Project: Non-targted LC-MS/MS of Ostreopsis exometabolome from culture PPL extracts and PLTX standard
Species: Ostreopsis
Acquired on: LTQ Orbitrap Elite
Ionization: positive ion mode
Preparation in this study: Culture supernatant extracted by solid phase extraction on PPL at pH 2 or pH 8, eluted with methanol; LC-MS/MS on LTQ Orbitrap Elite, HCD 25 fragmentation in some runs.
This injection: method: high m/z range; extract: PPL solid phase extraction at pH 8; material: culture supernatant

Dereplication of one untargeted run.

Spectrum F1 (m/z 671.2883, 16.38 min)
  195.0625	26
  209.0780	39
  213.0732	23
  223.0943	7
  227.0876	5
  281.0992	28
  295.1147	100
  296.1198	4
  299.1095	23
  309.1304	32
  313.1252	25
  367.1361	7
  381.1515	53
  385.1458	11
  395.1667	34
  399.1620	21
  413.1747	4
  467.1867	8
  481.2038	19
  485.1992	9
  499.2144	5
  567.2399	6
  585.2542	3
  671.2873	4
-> Ion C30H48NaO15+, likely [M+Na]+ of C30H48O15; structure open. Class: Carboxylic acids and derivatives.
Annotated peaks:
  671.2873 precursor
  467.1867 C21H32NaO10+
  399.1620 C17H28NaO9+
  395.1667 C18H28NaO8+
  385.1458 C16H26NaO9+
  381.1515 C17H26NaO8+
  367.1361 C16H24NaO8+
  313.1252 C13H22NaO7+
  309.1304 C14H22NaO6+
  299.1095 C12H20NaO7+
  295.1147 C13H20NaO6+
  281.0992 C12H18NaO6+
  227.0876 C9H16NaO5+
  223.0943 C10H16NaO4+
  213.0732 C8H14NaO5+
  209.0780 C9H14NaO4+
  195.0625 C8H12NaO4+

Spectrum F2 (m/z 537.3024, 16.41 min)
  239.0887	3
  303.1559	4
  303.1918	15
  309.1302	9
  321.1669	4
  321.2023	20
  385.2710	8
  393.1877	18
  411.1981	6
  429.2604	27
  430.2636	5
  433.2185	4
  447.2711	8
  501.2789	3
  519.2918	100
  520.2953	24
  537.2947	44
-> Ion C27H46NaO9+, likely [M+Na]+ of C27H46O9; structure open.
Annotated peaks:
  519.2918 C27H44NaO8+ loss of H2O
  429.2604 C24H38NaO5+
  411.1981 C19H32NaO8+
  393.1877 C19H30NaO7+
  385.2710 C23H38NaO3+
  321.2023 C17H30NaO4+
  309.1302 C14H22NaO6+
  303.1918 C17H28NaO3+
  303.1559 C16H24NaO4+

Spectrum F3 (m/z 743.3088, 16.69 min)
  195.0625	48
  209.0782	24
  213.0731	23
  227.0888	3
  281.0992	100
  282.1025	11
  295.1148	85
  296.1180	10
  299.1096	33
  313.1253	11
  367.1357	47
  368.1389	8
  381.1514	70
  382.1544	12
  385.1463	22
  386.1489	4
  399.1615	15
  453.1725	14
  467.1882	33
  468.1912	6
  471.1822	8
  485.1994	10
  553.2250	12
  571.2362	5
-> Ion C33H52NaO17+, likely [M+Na]+ of C33H52O17; structure open.
Possible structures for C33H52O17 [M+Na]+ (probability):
  16% COC(=O)CC(C)OC(=O)CC(C)OC(=O)CC(C)OC(=O)CC(C)OC(=O)CC(C)OC(=O)CC(C)OC(=O)CC(C)OC(=O)CC(C)O (in silico)
  84% not listed
Annotated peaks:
  471.1822 C20H32NaO11+
  399.1615 C17H28NaO9+
  385.1463 C16H26NaO9+
  381.1514 C17H26NaO8+
  367.1357 C16H24NaO8+
  313.1253 C13H22NaO7+
  299.1096 C12H20NaO7+
  295.1148 C13H20NaO6+
  281.0992 C12H18NaO6+
  213.0731 C8H14NaO5+
  209.0782 C9H14NaO4+
  195.0625 C8H12NaO4+

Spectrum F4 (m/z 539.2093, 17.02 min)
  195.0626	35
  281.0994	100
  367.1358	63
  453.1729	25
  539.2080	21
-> The ion is C24H36NaO12+.
Annotated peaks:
  539.2080 precursor
  367.1358 C16H24NaO8+
  281.0994 C12H18NaO6+
  195.0626 C8H12NaO4+

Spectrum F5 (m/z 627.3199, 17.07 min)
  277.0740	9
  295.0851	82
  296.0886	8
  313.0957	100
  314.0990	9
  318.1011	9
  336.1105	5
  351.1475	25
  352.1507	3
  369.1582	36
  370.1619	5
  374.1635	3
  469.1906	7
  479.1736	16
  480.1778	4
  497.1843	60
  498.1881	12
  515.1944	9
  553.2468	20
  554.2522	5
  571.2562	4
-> No annotation.

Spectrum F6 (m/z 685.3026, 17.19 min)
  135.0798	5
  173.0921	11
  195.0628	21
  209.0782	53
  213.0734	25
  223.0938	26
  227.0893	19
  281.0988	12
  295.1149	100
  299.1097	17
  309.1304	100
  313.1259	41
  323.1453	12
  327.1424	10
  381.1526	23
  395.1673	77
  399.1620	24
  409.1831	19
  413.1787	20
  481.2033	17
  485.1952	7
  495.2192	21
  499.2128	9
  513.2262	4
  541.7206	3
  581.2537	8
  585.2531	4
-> Ion C31H50NaO15+, likely [M+Na]+ of C31H50O15; structure open.
Annotated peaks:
  581.2537 C27H42NaO12+
  499.2128 C22H36NaO11+
  481.2033 C22H34NaO10+
  399.1620 C17H28NaO9+
  395.1673 C18H28NaO8+
  323.1453 C15H24NaO6+
  313.1259 C13H22NaO7+
  309.1304 C14H22NaO6+
  299.1097 C12H20NaO7+
  295.1149 C13H20NaO6+
  281.0988 C12H18NaO6+
  227.0893 C9H16NaO5+
  223.0938 C10H16NaO4+
  213.0734 C8H14NaO5+
  209.0782 C9H14NaO4+
  195.0628 C8H12NaO4+
  135.0798 C9H11O+

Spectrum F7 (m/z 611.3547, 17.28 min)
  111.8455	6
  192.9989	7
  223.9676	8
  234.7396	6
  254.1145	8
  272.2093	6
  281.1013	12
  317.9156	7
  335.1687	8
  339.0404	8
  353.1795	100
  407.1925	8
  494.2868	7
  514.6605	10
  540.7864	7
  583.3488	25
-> Unknown.

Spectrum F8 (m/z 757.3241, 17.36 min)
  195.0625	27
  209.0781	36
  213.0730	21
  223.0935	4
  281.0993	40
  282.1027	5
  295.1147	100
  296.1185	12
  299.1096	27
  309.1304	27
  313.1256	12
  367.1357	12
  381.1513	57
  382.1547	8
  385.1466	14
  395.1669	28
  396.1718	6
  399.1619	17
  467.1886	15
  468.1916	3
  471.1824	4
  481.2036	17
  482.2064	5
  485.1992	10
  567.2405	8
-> Ion C34H54NaO17+, likely [M+Na]+ of C34H54O17; structure open.
Annotated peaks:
  399.1619 C17H28NaO9+
  395.1669 C18H28NaO8+
  385.1466 C16H26NaO9+
  381.1513 C17H26NaO8+
  367.1357 C16H24NaO8+
  313.1256 C13H22NaO7+
  309.1304 C14H22NaO6+
  299.1096 C12H20NaO7+
  295.1147 C13H20NaO6+
  281.0993 C12H18NaO6+
  213.0730 C8H14NaO5+
  209.0781 C9H14NaO4+
  195.0625 C8H12NaO4+

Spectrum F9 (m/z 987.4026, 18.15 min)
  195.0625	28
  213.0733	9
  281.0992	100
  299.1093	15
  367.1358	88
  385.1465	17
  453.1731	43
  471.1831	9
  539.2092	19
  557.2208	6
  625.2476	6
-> Ion C44H68NaO23+, likely [M+Na]+ of C44H68O23; structure open. Class: Carboxylic acids and derivatives.
Possible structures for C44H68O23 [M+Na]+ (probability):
  22% CC(O)CC(=O)OC(C)CC(=O)OC(C)CC(=O)OC(C)CC(=O)OC(C)CC(=O)OC(C)CC(=O)OC(C)CC(=O)OC(C)CC(=O)OC(C)CC(=O)OC(C)CC(=O)OC(C)CC(=O)O (in silico)
  78% not listed
Annotated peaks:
  385.1465 C16H26NaO9+
  367.1358 C16H24NaO8+
  299.1093 C12H20NaO7+
  281.0992 C12H18NaO6+
  213.0733 C8H14NaO5+
  195.0625 C8H12NaO4+

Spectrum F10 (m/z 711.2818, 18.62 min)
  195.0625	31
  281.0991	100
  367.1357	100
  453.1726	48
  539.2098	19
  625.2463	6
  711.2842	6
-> The ion is C32H48NaO16+.
Annotated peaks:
  711.2842 precursor
  367.1357 C16H24NaO8+
  281.0991 C12H18NaO6+
  195.0625 C8H12NaO4+

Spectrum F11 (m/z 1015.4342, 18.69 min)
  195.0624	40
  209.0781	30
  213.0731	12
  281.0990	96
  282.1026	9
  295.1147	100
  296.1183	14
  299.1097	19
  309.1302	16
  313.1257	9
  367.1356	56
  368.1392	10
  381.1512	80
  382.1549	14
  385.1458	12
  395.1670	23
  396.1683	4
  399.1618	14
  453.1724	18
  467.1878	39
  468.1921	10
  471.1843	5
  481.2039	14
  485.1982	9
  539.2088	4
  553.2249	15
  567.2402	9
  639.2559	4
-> No confident match or formula.

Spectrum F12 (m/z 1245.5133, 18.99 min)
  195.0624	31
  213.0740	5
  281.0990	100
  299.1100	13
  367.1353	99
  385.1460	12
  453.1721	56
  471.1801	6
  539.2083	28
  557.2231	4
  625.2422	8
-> Ion C56H86NaO29+, likely [M+Na]+ of C56H86O29; structure open.
Possible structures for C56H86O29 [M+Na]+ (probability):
  22% CC(O)CC(=O)OC(C)CC(=O)OC(C)CC(=O)OC(C)CC(=O)OC(C)CC(=O)OC(C)CC(=O)OC(C)CC(=O)OC(C)CC(=O)OC(C)CC(=O)OC(C)CC(=O)OC(C)CC(=O)OC(C)CC(=O)OC(C)CC(=O)OC(C)CC(=O)O (in silico)
  78% not listed
Annotated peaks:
  471.1801 C29H27O6+
  453.1721 C20H30NaO10+
  385.1460 C16H26NaO9+
  367.1353 C16H24NaO8+
  299.1100 C12H20NaO7+
  281.0990 C12H18NaO6+
  213.0740 C8H14NaO5+
  195.0624 C8H12NaO4+
